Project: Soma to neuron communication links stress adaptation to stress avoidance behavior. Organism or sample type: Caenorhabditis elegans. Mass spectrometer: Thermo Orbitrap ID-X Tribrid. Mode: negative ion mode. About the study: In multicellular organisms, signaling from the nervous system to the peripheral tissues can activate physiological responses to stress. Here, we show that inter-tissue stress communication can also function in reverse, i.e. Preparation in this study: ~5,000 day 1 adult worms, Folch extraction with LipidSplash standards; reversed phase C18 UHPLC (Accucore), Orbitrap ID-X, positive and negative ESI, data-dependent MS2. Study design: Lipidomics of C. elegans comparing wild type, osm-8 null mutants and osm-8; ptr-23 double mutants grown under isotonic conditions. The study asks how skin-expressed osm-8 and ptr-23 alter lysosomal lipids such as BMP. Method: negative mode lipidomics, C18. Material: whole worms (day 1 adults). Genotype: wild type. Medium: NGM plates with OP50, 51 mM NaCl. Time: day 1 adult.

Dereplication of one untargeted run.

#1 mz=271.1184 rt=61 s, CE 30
1) 59.014 ... 999 [C2H3O2-]
2) 87.009 ... 393 [C3H3O3-]
3) 97.065 ... 398 [C6H9O-]
4) 168.796 ... 383
5) 183.102 ... 376 [C10H15O3- (loss of C3H4O3)]
6) 271.119 ... 960 [C13H19O6- precursor]
Composition C13H19O6-; not identified further. Estimated probability 0.98.

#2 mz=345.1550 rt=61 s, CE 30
1) 59.014 ... 999 [C2H3O2-]
2) 70.962 ... 94
3) 87.009 ... 233 [C3H3O3-]
4) 113.061 ... 118 [C6H9O2-]
5) 285.973 ... 119
6) 345.153 ... 222 [C16H25O8- precursor]
Composition C16H25O8-; not identified further. Estimated probability 0.90.

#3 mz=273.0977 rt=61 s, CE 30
1) 50.077 ... 204
2) 53.064 ... 225
3) 59.014 ... 803 [C2H3O2-]
4) 87.009 ... 365 [C3H3O3-]
5) 115.077 ... 333 [C6H11O2-]
6) 145.837 ... 193
7) 213.076 ... 999 [C10H13O5- (loss of C2H4O2)]
8) 273.099 ... 479 [C12H17O7- precursor]
Composition C12H17O7-; not identified further. Estimated probability 0.99.

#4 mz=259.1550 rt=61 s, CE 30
1) 59.014 ... 684 [C2H3O2-]
2) 87.009 ... 999 [C3H3O3-]
3) 99.045 ... 359 [C5H7O2-]
4) 118.950 ... 180
5) 193.875 ... 185
6) 213.785 ... 192
7) 259.154 ... 441 [C13H23O5- precursor]
Composition C13H23O5-; not identified further. Estimated probability 0.99.

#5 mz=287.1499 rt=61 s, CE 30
1) 59.014 ... 999 [C2H3O2-]
2) 87.009 ... 151 [C3H3O3-]
3) 91.890 ... 121
4) 129.092 ... 152 [C7H13O2-]
5) 197.082 ... 200 [C10H13O4- (loss of C4H10O2)]
6) 208.010 ... 115
7) 227.975 ... 117
Composition C14H23O6-; not identified further. Estimated probability 0.98.

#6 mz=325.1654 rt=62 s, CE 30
1) 59.014 ... 999 [C2H3O2-]
2) 80.055 ... 309
3) 87.009 ... 396 [C3H3O3-]
4) 235.856 ... 341
Composition C17H25O6-; not identified further. Estimated probability 0.91.

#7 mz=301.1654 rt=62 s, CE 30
1) 59.014 ... 999 [C2H3O2-]
2) 87.009 ... 349 [C3H3O3-]
3) 226.037 ... 178
4) 284.993 ... 936
Composition C15H25O6-; not identified further. Estimated probability 0.92.

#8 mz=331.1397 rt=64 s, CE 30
1) 59.014 ... 999 [C2H3O2-]
2) 87.009 ... 114 [C3H3O3-]
3) 99.045 ... 93 [C5H7O2-]
4) 204.143 ... 97
5) 271.120 ... 230
6) 298.991 ... 136
7) 322.923 ... 102
Composition C15H23O8-; not identified further. Estimated probability 0.99.

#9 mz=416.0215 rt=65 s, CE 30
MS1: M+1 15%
1) 59.014 ... 999 [C2H3O2-]
2) 61.988 ... 98
3) 87.009 ... 116 [C3H3O3-]
4) 131.035 ... 100
5) 143.072 ... 91
6) 187.232 ... 121
Best formula C13H11N3O13 as [M-H]-; not identified further.

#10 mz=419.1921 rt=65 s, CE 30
1) 57.035 ... 235 [C3H5O-]
2) 59.014 ... 999 [C2H3O2-]
3) 61.989 ... 243
4) 65.021 ... 222
5) 87.009 ... 260 [C3H3O3-]
6) 87.091 ... 221
7) 97.066 ... 507 [C6H9O-]
8) 195.929 ... 204
9) 358.995 ... 215
Composition C19H31O10-; not identified further. Estimated probability 0.97.

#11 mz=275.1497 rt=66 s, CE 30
1) 59.014 ... 999 [C2H3O2-]
2) 87.009 ... 320 [C3H3O3-]
3) 99.045 ... 327 [C5H7O2-]
4) 143.072 ... 317 [C7H11O3-]
5) 210.880 ... 325
6) 219.862 ... 284
7) 269.840 ... 285
8) 275.150 ... 815 [C13H23O6- precursor]
Composition C13H23O6-; not identified further. Estimated probability 0.99.

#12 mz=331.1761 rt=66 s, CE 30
1) 59.014 ... 999 [C2H3O2-]
2) 74.049 ... 75
3) 84.911 ... 86
4) 87.009 ... 144 [C3H3O3-]
5) 165.102 ... 69
6) 271.119 ... 130 [C13H19O6- (loss of C3H8O)]
7) 298.992 ... 85
8) 331.180 ... 111 [C16H27O7- precursor]
Composition C16H27O7-; not identified further. Estimated probability 0.98.

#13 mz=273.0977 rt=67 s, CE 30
1) 57.035 ... 218 [C3H5O-]
2) 59.014 ... 999 [C2H3O2-]
3) 87.009 ... 499 [C3H3O3-]
4) 98.126 ... 181
5) 169.087 ... 251 [C9H13O3-]
6) 180.892 ... 165
7) 213.077 ... 717 [C10H13O5- (loss of C2H4O2)]
8) 227.267 ... 189
9) 273.097 ... 517 [C12H17O7- precursor]
Composition C12H17O7-; not identified further. Estimated probability 0.99.

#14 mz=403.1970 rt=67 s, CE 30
1) 57.035 ... 256 [C3H5O-]
2) 59.014 ... 999 [C2H3O2-]
3) 87.009 ... 274 [C3H3O3-]
4) 113.061 ... 246 [C6H9O2-]
Composition C19H31O9-; not identified further. Estimated probability 0.96.

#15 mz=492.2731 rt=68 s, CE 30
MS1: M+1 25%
1) 61.988 ... 100
2) 63.923 ... 49
3) 90.995 ... 43
4) 96.113 ... 39
5) 171.104 ... 41
6) 187.970 ... 43
7) 192.918 ... 43
8) 214.050 ... 55
9) 277.216 ... 58
10) 295.228 ... 999 [C18H31O3-]
11) 308.876 ... 43
12) 435.228 ... 51
13) 492.274 ... 102 [C23H43NO8P- precursor]
Composition C23H43NO8P-; not identified further. Likely class: Glycerophospholipids. Estimated probability 0.98.

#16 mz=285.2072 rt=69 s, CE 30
1) 59.014 ... 464 [C2H3O2-]
2) 60.060 ... 130
3) 87.009 ... 181 [C3H3O3-]
4) 267.161 ... 169
5) 267.197 ... 187 [C16H27O3- (loss of H2O)]
6) 285.207 ... 999 [C16H29O4- precursor]
Composition C16H29O4-; not identified further. Estimated probability 0.99.

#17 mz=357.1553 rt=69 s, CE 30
1) 59.014 ... 999 [C2H3O2-]
2) 87.009 ... 555 [C3H3O3-]
3) 99.045 ... 267 [C5H7O2-]
4) 101.123 ... 282
5) 111.936 ... 259
6) 125.874 ... 315
7) 137.859 ... 249
8) 143.071 ... 423 [C7H11O3-]
Composition C17H25O8-; not identified further. Estimated probability 0.96.

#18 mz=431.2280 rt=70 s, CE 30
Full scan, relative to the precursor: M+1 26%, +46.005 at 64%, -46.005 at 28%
1) 57.035 ... 252 [C3H5O-]
2) 59.014 ... 999 [C2H3O2-]
3) 87.009 ... 384 [C3H3O3-]
4) 97.066 ... 285 [C6H9O-]
5) 251.791 ... 251
6) 353.036 ... 383
7) 431.222 ... 234
Composition C21H35O9-; not identified further. Estimated probability 1.00.

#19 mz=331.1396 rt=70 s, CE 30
1) 57.035 ... 107 [C3H5O-]
2) 59.014 ... 999 [C2H3O2-]
3) 84.928 ... 87
4) 87.009 ... 195 [C3H3O3-]
5) 90.954 ... 89
6) 191.921 ... 101
7) 249.150 ... 127
8) 271.120 ... 186
Composition C15H23O8-; not identified further. Estimated probability 0.99.

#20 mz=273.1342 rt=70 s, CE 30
1) 57.035 ... 169 [C3H5O-]
2) 59.014 ... 706 [C2H3O2-]
3) 87.009 ... 369 [C3H3O3-]
4) 113.061 ... 130 [C6H9O2-]
5) 169.087 ... 154 [C9H13O3-]
6) 213.076 ... 605 [C10H13O5- (loss of C3H8O)]
7) 273.136 ... 999 [C13H21O6- precursor]
Composition C13H21O6-; not identified further. Estimated probability 1.00.

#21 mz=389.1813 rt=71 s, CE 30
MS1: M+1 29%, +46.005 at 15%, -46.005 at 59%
1) 59.014 ... 999 [C2H3O2-]
2) 87.009 ... 297 [C3H3O3-]
3) 91.859 ... 115
4) 97.066 ... 136 [C6H9O-]
5) 113.061 ... 150 [C6H9O2-]
6) 191.062 ... 135
Composition C18H29O9-; not identified further. Estimated probability 0.98.

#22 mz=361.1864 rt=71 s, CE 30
1) 56.974 ... 135
2) 57.035 ... 238 [C3H5O-]
3) 59.014 ... 999 [C2H3O2-]
4) 99.045 ... 188 [C5H7O2-]
5) 113.061 ... 210 [C6H9O2-]
6) 127.077 ... 173 [C7H11O2-]
7) 303.271 ... 150
Composition C17H29O8-; not identified further. Estimated probability 1.00.
